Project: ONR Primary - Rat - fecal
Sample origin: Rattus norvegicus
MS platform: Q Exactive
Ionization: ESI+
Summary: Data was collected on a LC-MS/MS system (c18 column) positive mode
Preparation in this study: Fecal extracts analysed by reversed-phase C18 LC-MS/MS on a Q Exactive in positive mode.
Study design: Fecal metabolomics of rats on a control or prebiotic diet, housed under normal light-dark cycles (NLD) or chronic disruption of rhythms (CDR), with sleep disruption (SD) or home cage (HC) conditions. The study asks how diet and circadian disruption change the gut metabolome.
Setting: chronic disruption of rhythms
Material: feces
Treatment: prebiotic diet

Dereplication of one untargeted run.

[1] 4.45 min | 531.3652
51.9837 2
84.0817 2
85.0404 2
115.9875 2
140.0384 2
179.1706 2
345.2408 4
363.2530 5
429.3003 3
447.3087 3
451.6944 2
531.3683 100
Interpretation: No confident match or formula.

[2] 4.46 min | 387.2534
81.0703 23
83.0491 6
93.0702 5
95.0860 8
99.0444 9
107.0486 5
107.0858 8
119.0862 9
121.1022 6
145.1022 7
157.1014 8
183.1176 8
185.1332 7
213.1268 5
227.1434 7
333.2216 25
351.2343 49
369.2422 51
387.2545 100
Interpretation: The ion is C24H35O4+. Class: Steroids and steroid derivatives.
Annotated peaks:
- 81.0703: C6H9+
- 83.0491: C5H7O+
- 93.0702: C7H9+
- 95.0860: C7H11+
- 99.0444: C5H7O2+
- 107.0486: C7H7O+
- 107.0858: C8H11+
- 119.0862: C9H11+
- 121.1022: C9H13+
- 145.1022: C11H13+
- 157.1014: C12H13+
- 183.1176: C14H15+
- 185.1332: C14H17+
- 213.1268: C15H17O+
- 227.1434: C16H19O+
- 333.2216: C24H29O+ (3 H2O lost)
- 369.2422: C24H33O3+ (H2O lost)
- 387.2545: C24H35O4+ (precursor)

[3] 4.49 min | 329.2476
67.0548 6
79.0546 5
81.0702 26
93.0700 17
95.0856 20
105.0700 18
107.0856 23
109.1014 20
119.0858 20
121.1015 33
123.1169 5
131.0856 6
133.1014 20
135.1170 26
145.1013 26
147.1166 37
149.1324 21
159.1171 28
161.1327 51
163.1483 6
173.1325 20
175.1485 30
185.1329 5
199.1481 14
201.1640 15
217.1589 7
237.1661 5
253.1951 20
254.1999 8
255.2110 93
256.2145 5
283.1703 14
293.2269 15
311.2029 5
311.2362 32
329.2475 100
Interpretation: The ion is C22H33O2+. Class: Steroids and steroid derivatives.
Annotated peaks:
- 67.0548: C5H7+
- 79.0546: C6H7+
- 81.0702: C6H9+
- 93.0700: C7H9+
- 95.0856: C7H11+
- 105.0700: C8H9+
- 107.0856: C8H11+
- 109.1014: C8H13+
- 119.0858: C9H11+
- 121.1015: C9H13+
- 123.1169: C9H15+
- 131.0856: C10H11+
- 133.1014: C10H13+
- 135.1170: C10H15+
- 145.1013: C11H13+
- 147.1166: C11H15+
- 149.1324: C11H17+
- 159.1171: C12H15+
- 161.1327: C12H17+
- 163.1483: C12H19+
- 173.1325: C13H17+
- 175.1485: C13H19+
- 185.1329: C14H17+
- 199.1481: C15H19+
- 201.1640: C15H21+
- 217.1589: C15H21O+
- 253.1951: C19H25+ (C3H8O2 lost)
- 255.2110: C19H27+ (C3H6O2 lost)
- 293.2269: C22H29+ (2 H2O lost)
- 311.2362: C22H31O+ (H2O lost)
- 329.2475: C22H33O2+ (precursor)

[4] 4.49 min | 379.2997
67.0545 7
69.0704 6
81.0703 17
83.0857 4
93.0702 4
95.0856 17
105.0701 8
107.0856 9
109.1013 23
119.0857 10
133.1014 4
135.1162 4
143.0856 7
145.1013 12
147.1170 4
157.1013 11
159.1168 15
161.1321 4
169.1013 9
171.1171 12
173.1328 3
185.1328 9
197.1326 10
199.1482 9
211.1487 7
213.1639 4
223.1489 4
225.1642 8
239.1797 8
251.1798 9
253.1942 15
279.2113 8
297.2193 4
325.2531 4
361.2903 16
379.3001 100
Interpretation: The ion is C27H39O+. Class: Steroids and steroid derivatives.
Annotated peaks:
- 67.0545: C5H7+
- 69.0704: C5H9+
- 81.0703: C6H9+
- 83.0857: C6H11+
- 93.0702: C7H9+
- 95.0856: C7H11+
- 105.0701: C8H9+
- 107.0856: C8H11+
- 109.1013: C8H13+
- 119.0857: C9H11+
- 133.1014: C10H13+
- 135.1162: C10H15+
- 143.0856: C11H11+
- 145.1013: C11H13+
- 147.1170: C11H15+
- 157.1013: C12H13+
- 159.1168: C12H15+
- 161.1321: C12H17+
- 169.1013: C13H13+
- 171.1171: C13H15+
- 173.1328: C13H17+
- 185.1328: C14H17+
- 197.1326: C15H17+
- 199.1482: C15H19+
- 211.1487: C16H19+
- 213.1639: C16H21+
- 223.1489: C17H19+
- 225.1642: C17H21+
- 239.1797: C18H23+
- 251.1798: C19H23+
- 253.1942: C19H25+
- 279.2113: C21H27+
- 325.2531: C23H33O+ (C4H6 lost)
- 361.2903: C27H37+ (H2O lost)
- 379.3001: C27H39O+ (precursor)

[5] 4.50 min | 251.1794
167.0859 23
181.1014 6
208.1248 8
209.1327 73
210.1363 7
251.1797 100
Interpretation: The ion is C19H23+.
Annotated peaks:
- 167.0859: C13H11+ (C6H12 lost)
- 181.1014: C14H13+ (C5H10 lost)
- 208.1248: C16H16+•
- 209.1327: C16H17+ (C3H6 lost)
- 251.1797: C19H23+ (precursor)

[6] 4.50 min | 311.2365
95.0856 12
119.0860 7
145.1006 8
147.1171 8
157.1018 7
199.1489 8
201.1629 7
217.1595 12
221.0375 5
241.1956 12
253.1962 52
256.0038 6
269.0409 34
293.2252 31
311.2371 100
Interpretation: The ion is C22H31O+.
Annotated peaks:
- 95.0856: C7H11+
- 119.0860: C9H11+
- 145.1006: C11H13+
- 147.1171: C11H15+
- 157.1018: C12H13+
- 199.1489: C15H19+
- 217.1595: C15H21O+ (C7H10 lost)
- 241.1956: C18H25+ (C4H6O lost)
- 253.1962: C19H25+ (C3H6O lost)
- 311.2371: C22H31O+ (precursor)
Structure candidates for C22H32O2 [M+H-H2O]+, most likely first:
- 30% CC(C=O)C1CCC2C3=CC=C4CC(O)CCC4(C)C3CCC21C
- 3% CC#CC1(O)CCC2C3CCC4CC(=O)CCC4(C)C3CCC21C
- 67% none of these

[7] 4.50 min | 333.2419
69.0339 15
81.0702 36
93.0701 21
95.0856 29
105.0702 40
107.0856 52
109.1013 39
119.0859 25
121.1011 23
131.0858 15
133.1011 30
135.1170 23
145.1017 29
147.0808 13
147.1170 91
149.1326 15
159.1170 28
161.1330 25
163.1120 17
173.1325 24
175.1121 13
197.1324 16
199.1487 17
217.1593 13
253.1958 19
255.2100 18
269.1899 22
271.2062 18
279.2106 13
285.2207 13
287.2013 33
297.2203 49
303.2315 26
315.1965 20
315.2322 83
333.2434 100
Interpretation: C21H33O3+; most likely C21H32O3 as [M+H]+. No structure assigned.
Annotated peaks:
- 69.0339: C4H5O+
- 81.0702: C6H9+
- 93.0701: C7H9+
- 95.0856: C7H11+
- 105.0702: C8H9+
- 107.0856: C8H11+
- 109.1013: C8H13+
- 119.0859: C9H11+
- 121.1011: C9H13+
- 131.0858: C10H11+
- 133.1011: C10H13+
- 135.1170: C10H15+
- 145.1017: C11H13+
- 147.0808: C10H11O+
- 147.1170: C11H15+
- 149.1326: C11H17+
- 159.1170: C12H15+
- 161.1330: C12H17+
- 163.1120: C11H15O+
- 173.1325: C13H17+
- 175.1121: C12H15O+
- 199.1487: C15H19+
- 217.1593: C15H21O+
- 253.1958: C19H25+ (C2H8O3 lost)
- 255.2100: C19H27+ (C2H6O3 lost)
- 269.1899: C19H25O+ (C2H8O2 lost)
- 271.2062: C19H27O+ (C2H6O2 lost)
- 279.2106: C21H27+ (3 H2O lost)
- 285.2207: C20H29O+ (CH4O2 lost)
- 287.2013: C19H27O2+ (C2H6O lost)
- 297.2203: C21H29O+ (2 H2O lost)
- 303.2315: C20H31O2+ (CH2O lost)
- 315.2322: C21H31O2+ (H2O lost)
- 333.2434: C21H33O3+ (precursor)
Structure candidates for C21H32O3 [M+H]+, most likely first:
- 24% Alfaxalone, CC(=O)C1CCC2C3CCC4CC(O)CCC4(C)C3C(=O)CC12C
- 6% CC(=O)C1CCC2C3CCC4CCC(O)CC4(C)C3C(=O)CC12C
- 5% CC(=O)C1CCC2C3CCC4CCCC(O)C4(C)C3C(=O)CC12C
- 5% CC(=O)C1CCC2C3CCC4CC(O)C(=O)CC4(C)C3CCC12C
- 3% CC(=O)C1CCC2(C)C(CCC3C4CCC(=O)OC4(C)CCC32)C1 (in silico)
- 57% none of these

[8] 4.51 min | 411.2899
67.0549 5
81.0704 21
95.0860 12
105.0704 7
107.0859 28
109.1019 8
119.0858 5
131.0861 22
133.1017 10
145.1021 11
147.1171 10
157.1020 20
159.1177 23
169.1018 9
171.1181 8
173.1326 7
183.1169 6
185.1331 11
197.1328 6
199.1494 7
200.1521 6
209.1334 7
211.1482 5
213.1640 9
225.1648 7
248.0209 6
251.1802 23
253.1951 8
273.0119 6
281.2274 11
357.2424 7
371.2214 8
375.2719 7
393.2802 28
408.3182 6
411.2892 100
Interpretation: The ion is C27H39O3+. Class: Steroids and steroid derivatives.
Annotated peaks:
- 67.0549: C5H7+
- 81.0704: C6H9+
- 95.0860: C7H11+
- 105.0704: C8H9+
- 107.0859: C8H11+
- 109.1019: C8H13+
- 119.0858: C9H11+
- 131.0861: C10H11+
- 133.1017: C10H13+
- 145.1021: C11H13+
- 147.1171: C11H15+
- 157.1020: C12H13+
- 159.1177: C12H15+
- 169.1018: C13H13+
- 173.1326: C13H17+
- 183.1169: C14H15+
- 185.1331: C14H17+
- 197.1328: C15H17+
- 209.1334: C16H17+
- 211.1482: C16H19+
- 213.1640: C16H21+
- 225.1648: C17H21+
- 251.1802: C19H23+
- 253.1951: C19H25+
- 281.2274: C21H29+
- 357.2424: C23H33O3+ (C4H6 lost)
- 393.2802: C27H37O2+ (H2O lost)
- 411.2892: C27H39O3+ (precursor)

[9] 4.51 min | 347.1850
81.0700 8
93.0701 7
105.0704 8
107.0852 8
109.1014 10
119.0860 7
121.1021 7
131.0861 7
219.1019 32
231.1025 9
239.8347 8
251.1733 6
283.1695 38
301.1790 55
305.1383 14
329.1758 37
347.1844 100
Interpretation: C20H27O5+; most likely C20H26O5 as [M+H]+. No structure assigned.
Annotated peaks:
- 81.0700: C6H9+
- 93.0701: C7H9+
- 105.0704: C8H9+
- 107.0852: C8H11+
- 109.1014: C8H13+
- 119.0860: C9H11+
- 121.1021: C9H13+
- 131.0861: C10H11+
- 219.1019: C13H15O3+
- 231.1025: C14H15O3+
- 283.1695: C19H23O2+ (CH2O2 + H2O lost)
- 301.1790: C19H25O3+ (CH2O2 lost)
- 305.1383: C17H21O5+ (C3H6 lost)
- 329.1758: C20H25O4+ (H2O lost)
- 347.1844: C20H27O5+ (precursor)

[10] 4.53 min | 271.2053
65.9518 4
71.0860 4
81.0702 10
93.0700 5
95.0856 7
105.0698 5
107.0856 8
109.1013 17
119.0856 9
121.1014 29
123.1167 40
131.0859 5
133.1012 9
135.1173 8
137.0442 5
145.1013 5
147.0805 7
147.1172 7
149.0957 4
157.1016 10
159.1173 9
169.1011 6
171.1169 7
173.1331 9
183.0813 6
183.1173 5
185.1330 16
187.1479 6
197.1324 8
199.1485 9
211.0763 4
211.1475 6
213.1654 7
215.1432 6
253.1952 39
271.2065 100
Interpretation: The ion is C19H27O+.
Annotated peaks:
- 71.0860: C5H11+
- 81.0702: C6H9+
- 93.0700: C7H9+
- 95.0856: C7H11+
- 105.0698: C8H9+
- 107.0856: C8H11+
- 109.1013: C8H13+
- 119.0856: C9H11+
- 121.1014: C9H13+
- 123.1167: C9H15+
- 131.0859: C10H11+
- 133.1012: C10H13+
- 135.1173: C10H15+
- 145.1013: C11H13+
- 147.0805: C10H11O+
- 147.1172: C11H15+
- 149.0957: C10H13O+
- 157.1016: C12H13+
- 159.1173: C12H15+
- 169.1011: C13H13+
- 171.1169: C13H15+
- 173.1331: C13H17+ (C6H10O lost)
- 183.1173: C14H15+ (C5H12O lost)
- 185.1330: C14H17+ (C5H10O lost)
- 187.1479: C14H19+ (C5H8O lost)
- 197.1324: C15H17+ (C4H10O lost)
- 199.1485: C15H19+ (C4H8O lost)
- 211.1475: C16H19+ (C3H8O lost)
- 215.1432: C15H19O+ (C4H8 lost)
- 253.1952: C19H25+ (H2O lost)
- 271.2065: C19H27O+ (precursor)

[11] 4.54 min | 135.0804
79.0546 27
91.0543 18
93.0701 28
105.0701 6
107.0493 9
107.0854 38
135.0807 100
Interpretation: The ion is C9H11O+.
Annotated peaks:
- 79.0546: C6H7+ (C3H4O lost)
- 91.0543: C7H7+ (C2H4O lost)
- 93.0701: C7H9+ (C2H2O lost)
- 105.0701: C8H9+ (CH2O lost)
- 107.0493: C7H7O+ (C2H4 lost)
- 107.0854: C8H11+ (CO lost)
- 135.0807: C9H11O+ (precursor)

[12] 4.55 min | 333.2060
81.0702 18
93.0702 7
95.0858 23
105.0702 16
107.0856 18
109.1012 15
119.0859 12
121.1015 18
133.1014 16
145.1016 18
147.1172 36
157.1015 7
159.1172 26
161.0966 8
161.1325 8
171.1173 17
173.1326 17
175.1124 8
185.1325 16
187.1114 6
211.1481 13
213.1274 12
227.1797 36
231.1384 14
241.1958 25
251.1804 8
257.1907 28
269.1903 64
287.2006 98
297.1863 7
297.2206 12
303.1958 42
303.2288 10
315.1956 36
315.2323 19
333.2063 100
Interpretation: C20H29O4+; most likely C20H28O4 as [M+H]+. No structure assigned.
Annotated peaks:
- 81.0702: C6H9+
- 93.0702: C7H9+
- 95.0858: C7H11+
- 105.0702: C8H9+
- 107.0856: C8H11+
- 109.1012: C8H13+
- 119.0859: C9H11+
- 121.1015: C9H13+
- 133.1014: C10H13+
- 145.1016: C11H13+
- 147.1172: C11H15+
- 157.1015: C12H13+
- 159.1172: C12H15+
- 161.0966: C11H13O+
- 161.1325: C12H17+
- 171.1173: C13H15+
- 173.1326: C13H17+
- 175.1124: C12H15O+
- 185.1325: C14H17+
- 187.1114: C13H15O+
- 211.1481: C16H19+
- 213.1274: C15H17O+
- 227.1797: C17H23+
- 231.1384: C15H19O2+
- 241.1958: C18H25+ (C2H4O4 lost)
- 251.1804: C19H23+ (CH6O4 lost)
- 257.1907: C18H25O+ (C2H4O3 lost)
- 269.1903: C19H25O+ (CH2O2 + H2O lost)
- 287.2006: C19H27O2+ (CH2O2 lost)
- 297.1863: C20H25O2+ (2 H2O lost)
- 303.1958: C19H27O3+ (CH2O lost)
- 315.1956: C20H27O3+ (H2O lost)
- 333.2063: C20H29O4+ (precursor)

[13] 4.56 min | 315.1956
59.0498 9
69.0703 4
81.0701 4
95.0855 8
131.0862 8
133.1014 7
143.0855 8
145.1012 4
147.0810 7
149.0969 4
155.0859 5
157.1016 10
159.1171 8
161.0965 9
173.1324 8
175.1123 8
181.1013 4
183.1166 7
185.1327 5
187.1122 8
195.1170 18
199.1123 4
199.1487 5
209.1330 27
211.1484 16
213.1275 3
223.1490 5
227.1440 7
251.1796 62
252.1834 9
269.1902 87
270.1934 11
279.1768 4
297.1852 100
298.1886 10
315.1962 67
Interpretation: The ion is C20H27O3+. Class: Prenol lipids.
Annotated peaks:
- 59.0498: C3H7O+
- 95.0855: C7H11+
- 131.0862: C10H11+
- 133.1014: C10H13+
- 143.0855: C11H11+
- 145.1012: C11H13+
- 147.0810: C10H11O+
- 149.0969: C10H13O+
- 155.0859: C12H11+
- 157.1016: C12H13+
- 159.1171: C12H15+
- 161.0965: C11H13O+
- 173.1324: C13H17+
- 175.1123: C12H15O+
- 183.1166: C14H15+
- 185.1327: C14H17+
- 187.1122: C13H15O+
- 195.1170: C15H15+
- 199.1487: C15H19+
- 209.1330: C16H17+
- 211.1484: C16H19+
- 223.1490: C17H19+ (C3H8O3 lost)
- 227.1440: C16H19O+ (C4H8O2 lost)
- 251.1796: C19H23+ (CH2O2 + H2O lost)
- 269.1902: C19H25O+ (CH2O2 lost)
- 297.1852: C20H25O2+ (H2O lost)
- 315.1962: C20H27O3+ (precursor)

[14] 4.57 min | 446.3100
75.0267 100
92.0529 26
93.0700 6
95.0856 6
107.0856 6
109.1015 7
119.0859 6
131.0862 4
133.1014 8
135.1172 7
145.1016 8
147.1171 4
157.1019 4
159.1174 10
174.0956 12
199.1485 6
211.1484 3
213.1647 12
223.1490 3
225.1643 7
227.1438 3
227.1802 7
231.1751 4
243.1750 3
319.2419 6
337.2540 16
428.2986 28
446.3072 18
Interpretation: Level 3: related to the [M+H-2H2O]+ ion of Met-bMCA, CSCCC(NC(=O)CCC(C)C1CCC2C3C(O)C(O)C4CC(O)CCC4(C)C3CCC12C)C(=O)O, with -C2H2O2 (-58.0055 Da). (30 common, 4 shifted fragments) That gives C27H44NO2S+. Treat the relationship as a lead only.
Annotated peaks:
- 75.0267: C3H7S+
- 92.0529: C3H10NS+
- 95.0856: C7H11+
- 107.0856: C8H11+
- 119.0859: C9H11+
- 131.0862: C10H11+
- 133.1014: C10H13+
- 135.1172: C10H15+
- 145.1016: C11H13+
- 147.1171: C11H15+
- 157.1019: C12H13+
- 159.1174: C12H15+
- 174.0956: C8H16NOS+
- 199.1485: C15H19+
- 211.1484: C16H19+
- 213.1647: C16H21+
- 223.1490: C17H19+
- 225.1643: C17H21+
- 227.1438: C16H19O+
- 227.1802: C17H23+
- 319.2419: C24H31+
- 337.2540: C24H33O+
- 428.2986: C27H42NOS+ (H2O lost)
- 446.3072: C27H44NO2S+ (precursor)

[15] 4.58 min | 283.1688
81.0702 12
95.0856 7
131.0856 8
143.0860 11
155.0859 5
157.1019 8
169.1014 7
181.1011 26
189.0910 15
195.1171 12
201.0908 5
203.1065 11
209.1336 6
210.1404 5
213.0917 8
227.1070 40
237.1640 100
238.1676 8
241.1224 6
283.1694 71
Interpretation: The ion is C19H23O2+.
Annotated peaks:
- 81.0702: C6H9+
- 95.0856: C7H11+
- 131.0856: C10H11+
- 143.0860: C11H11+
- 155.0859: C12H11+
- 157.1019: C12H13+
- 169.1014: C13H13+
- 181.1011: C14H13+
- 189.0910: C12H13O2+ (C7H10 lost)
- 195.1171: C15H15+ (C4H8O2 lost)
- 201.0908: C13H13O2+ (C6H10 lost)
- 203.1065: C13H15O2+ (C6H8 lost)
- 209.1336: C16H17+ (C3H6O2 lost)
- 213.0917: C14H13O2+ (C5H10 lost)
- 227.1070: C15H15O2+ (C4H8 lost)
- 237.1640: C18H21+ (CH2O2 lost)
- 241.1224: C16H17O2+ (C3H6 lost)
- 283.1694: C19H23O2+ (precursor)

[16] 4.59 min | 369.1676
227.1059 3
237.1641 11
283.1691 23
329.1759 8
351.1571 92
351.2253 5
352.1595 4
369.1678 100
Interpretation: C20H26NaO5+; most likely C20H26O5 as [M+Na]+. No structure assigned.
Annotated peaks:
- 237.1641: C18H21+
- 283.1691: C19H23O2+ (CH3NaO3 lost)
- 329.1759: C20H25O4+ (HNaO lost)
- 351.1571: C20H24NaO4+ (H2O lost)
- 369.1678: C20H26NaO5+ (precursor)

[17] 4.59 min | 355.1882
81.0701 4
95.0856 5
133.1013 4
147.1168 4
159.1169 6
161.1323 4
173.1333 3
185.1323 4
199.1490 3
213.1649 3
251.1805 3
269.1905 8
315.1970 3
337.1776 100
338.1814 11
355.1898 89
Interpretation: C20H28NaO4+; most likely C20H28O4 as [M+Na]+. No structure assigned. Class: Prenol lipids.
Annotated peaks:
- 81.0701: C6H9+
- 95.0856: C7H11+
- 147.1168: C11H15+
- 159.1169: C12H15+
- 269.1905: C19H25O+ (CH3NaO3 lost)
- 337.1776: C20H26NaO3+ (H2O lost)
- 355.1898: C20H28NaO4+ (precursor)

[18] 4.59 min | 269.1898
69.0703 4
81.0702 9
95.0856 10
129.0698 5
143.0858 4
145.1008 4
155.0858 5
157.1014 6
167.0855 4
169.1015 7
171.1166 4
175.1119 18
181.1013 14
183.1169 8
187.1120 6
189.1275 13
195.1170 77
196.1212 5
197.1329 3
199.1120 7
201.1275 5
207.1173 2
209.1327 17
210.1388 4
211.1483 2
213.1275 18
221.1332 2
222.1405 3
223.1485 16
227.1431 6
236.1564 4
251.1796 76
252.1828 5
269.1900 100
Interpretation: The ion is C19H25O+. May be an in-source fragment of 12.
Annotated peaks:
- 69.0703: C5H9+
- 81.0702: C6H9+
- 95.0856: C7H11+
- 129.0698: C10H9+
- 143.0858: C11H11+
- 145.1008: C11H13+
- 155.0858: C12H11+
- 157.1014: C12H13+
- 167.0855: C13H11+
- 169.1015: C13H13+
- 171.1166: C13H15+ (C6H10O lost)
- 175.1119: C12H15O+ (C7H10 lost)
- 181.1013: C14H13+ (C5H12O lost)
- 183.1169: C14H15+ (C5H10O lost)
- 187.1120: C13H15O+ (C6H10 lost)
- 189.1275: C13H17O+ (C6H8 lost)
- 195.1170: C15H15+ (C4H10O lost)
- 199.1120: C14H15O+ (C5H10 lost)
- 201.1275: C14H17O+ (C5H8 lost)
- 209.1327: C16H17+ (C3H8O lost)
- 213.1275: C15H17O+ (C4H8 lost)
- 223.1485: C17H19+ (C2H6O lost)
- 227.1431: C16H19O+ (C3H6 lost)
- 251.1796: C19H23+ (H2O lost)
- 269.1900: C19H25O+ (precursor)
